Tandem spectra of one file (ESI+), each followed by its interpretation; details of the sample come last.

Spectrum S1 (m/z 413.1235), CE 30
# major
136.0617 [C5H6N5+]
# moderate
97.0284 [C5H5O2+], 130.0498 [C5H8NO3+], 226.8501, 413.1237 [precursor]
# minor
162.0219 [C5H8NO3S+], 226.8445, 226.8546, 260.0586 [C10H14NO5S+], 278.0692 [C10H16NO6S+]
Annotation?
Likely formula C15H20N6O6S ([M+H]+, ion C15H21N6O6S+). Confidence 0.97.
Ranked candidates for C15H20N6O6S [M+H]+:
CC(=O)NC(CSCC1OC(n2cnc3c(N)ncnc32)C(O)C1O)C(=O)O (in silico) 0.22
other 0.78

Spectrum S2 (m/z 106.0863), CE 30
# major
88.0757 [C4H10NO+ (H2O lost)], 106.0862 [precursor]
# moderate
70.0651 [C4H8N+ (2 H2O lost)]
# minor
42.0338 [C2H4N+ (C2H8O2 lost)], 44.0494 [C2H6N+ (C2H6O2 lost)], 45.0334 [C2H5O+ (C2H7NO lost)], 60.0445, 96.0525
Identity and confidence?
Putatively Diethanolamine (C4H11NO2, [M+H]+): C(CO)NCCO. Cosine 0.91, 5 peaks.

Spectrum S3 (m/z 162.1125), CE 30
# major
162.1124 [precursor]
# moderate
60.0809 [C3H10N+], 102.0914 [C5H12NO+ (C2H4O2 lost)], 103.0390 [C4H7O3+ (C3H9N lost)]
# minor
55.0543 [C4H7+], 58.0652 [C3H8N+], 73.0649 [C4H9O+ (C3H7NO2 lost)], 84.0809 [C5H10N+ (C2H6O3 lost)], 85.0285 [C4H5O2+ (C3H11NO lost)], 90.0551 [C3H8NO2+ (C4H8O lost)]
What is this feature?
The ion is C7H16NO3+. Confidence 1.00.

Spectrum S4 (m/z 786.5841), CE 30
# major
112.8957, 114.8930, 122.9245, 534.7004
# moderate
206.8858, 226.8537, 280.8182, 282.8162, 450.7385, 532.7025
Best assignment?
Unknown.

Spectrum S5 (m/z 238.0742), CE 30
# major
88.0394 [C3H6NO2+], 130.0499 [C5H8NO3+]
# moderate
84.0445 [C4H6NO+]
# minor
112.0394 [C5H6NO2+], 238.0727 [precursor]
What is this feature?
Tentative composition C8H16NO5S+. Likely class: Carboxylic acids and derivatives. Confidence 0.80.

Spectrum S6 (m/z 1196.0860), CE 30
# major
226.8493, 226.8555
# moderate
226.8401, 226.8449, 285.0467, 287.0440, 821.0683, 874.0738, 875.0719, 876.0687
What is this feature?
Unassigned.

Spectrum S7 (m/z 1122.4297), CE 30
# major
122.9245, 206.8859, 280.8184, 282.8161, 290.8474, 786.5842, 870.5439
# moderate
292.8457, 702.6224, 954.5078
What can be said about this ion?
No confident match or formula.

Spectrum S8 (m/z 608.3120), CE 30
# major
89.0598 [C4H9O2+], 415.2536 [C18H39O10+], 608.3123 [precursor]
# moderate
133.0859 [C6H13O3+], 226.8497
# minor
87.0441 [C4H7O2+], 177.1121 [C8H17O4+]
What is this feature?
Likely formula C24H46O16 ([M+NH4]+, ion C24H50NO16+). Likely class: Organooxygen compounds. Confidence 0.95.
Ranked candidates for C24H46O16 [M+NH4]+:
O=C(O)C1OC(OCCOCCOCCOCCOCCOCCOCCOCCOCCO)C(O)C(O)C1O (in silico) 0.12
other 0.88

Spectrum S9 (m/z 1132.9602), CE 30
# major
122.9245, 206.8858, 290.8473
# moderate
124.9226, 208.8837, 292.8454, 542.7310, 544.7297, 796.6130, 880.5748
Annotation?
Unknown.

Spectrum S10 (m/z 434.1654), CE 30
# major
223.0964 [C12H15O4+]
# moderate
131.0491 [C9H7O+], 137.0596 [C8H9O2+], 163.0753 [C10H11O2+], 241.1069 [C12H17O5+]
# minor
85.0285 [C4H5O2+], 145.0648, 205.0859 [C12H13O3+], 226.8456, 434.1648 [precursor]
Identity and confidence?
Likely formula C18H24O11 ([M+NH4]+, ion C18H28NO11+). Confidence 0.98.

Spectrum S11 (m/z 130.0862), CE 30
# major
84.0808 [C5H10N+ (CH2O2 lost)], 130.0862 [precursor]
# minor
57.0699 [C4H9+ (C2H3NO2 lost)], 74.0965 [C4H12N+ (C2O2 lost)], 84.0446 [C4H6NO+ (C2H6O lost)], 88.0394
Best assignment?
The ion is C6H12NO2+. Likely class: Carboxylic acids and derivatives. May be an in-source fragment. Confidence 1.00.

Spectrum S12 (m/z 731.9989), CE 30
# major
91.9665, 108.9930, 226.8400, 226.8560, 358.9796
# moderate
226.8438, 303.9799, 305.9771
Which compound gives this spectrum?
Unassigned.

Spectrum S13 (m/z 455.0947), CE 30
# major
455.0949 [precursor]
# minor
226.8489, 226.8560, 279.0631 [C12H16KO5+]
Which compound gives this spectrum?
Likely formula C18H24O11 ([M+K]+, ion C18H24KO11+). Another ion of the same compound would help confirm this. Confidence 0.93.

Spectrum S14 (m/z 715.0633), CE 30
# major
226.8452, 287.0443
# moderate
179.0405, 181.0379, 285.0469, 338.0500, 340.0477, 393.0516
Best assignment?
Not annotated.

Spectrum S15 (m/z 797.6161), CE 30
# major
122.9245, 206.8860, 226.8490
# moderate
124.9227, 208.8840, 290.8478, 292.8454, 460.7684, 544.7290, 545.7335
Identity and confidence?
No annotation.

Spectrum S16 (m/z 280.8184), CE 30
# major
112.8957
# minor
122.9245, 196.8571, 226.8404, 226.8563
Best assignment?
Unassigned.

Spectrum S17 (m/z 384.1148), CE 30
# major
252.0725 [C9H10N5O4+], 384.1150 [precursor]
# moderate
162.0774 [C7H8N5+], 192.0515 [C7H6N5O2+], 234.0621 [C9H8N5O3+]
# minor
136.0617 [C5H6N5+ protonated adenine], 188.0565 [C8H6N5O+], 206.0672 [C8H8N5O2+]
Identity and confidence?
S-N6-succinyladenosine, C14H17N5O8, [M+H]+, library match (level 2). SMILES C(=O)(O)CC(Nc1ncnc2c1ncn2C1OC(CO)C(O)C1O)C(=O)O Isomers are not excluded.

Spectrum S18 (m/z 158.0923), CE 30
# major
158.0920 [precursor]
# moderate
70.0652 [C4H8N+ (C2H4N2O2 lost)], 112.0869 [C5H10N3+ (CH2O2 lost)]
# minor
101.0472, 113.0709 [C5H9N2O+ (CH3NO lost)], 115.0866 [C5H11N2O+ (HNCO lost)], 116.0706, 126.0549, 141.0659 [C6H9N2O2+ (NH3 lost)], 143.0577
Identity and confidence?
The ion is C6H12N3O2+. May be an in-source fragment. Confidence 1.00.

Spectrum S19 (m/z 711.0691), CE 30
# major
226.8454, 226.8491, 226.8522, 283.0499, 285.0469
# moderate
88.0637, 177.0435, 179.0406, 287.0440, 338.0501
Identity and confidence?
No annotation.

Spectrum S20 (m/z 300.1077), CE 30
# major
85.0285 [C4H5O2+], 300.1078 [precursor]
# minor
60.0809 [C3H10N+], 139.0025, 144.1019 [C7H14NO2+], 168.1131, 241.0342 [C10H9O7+ (C3H9N lost)]
Best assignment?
The ion is C13H18NO7+. Confidence 1.00.
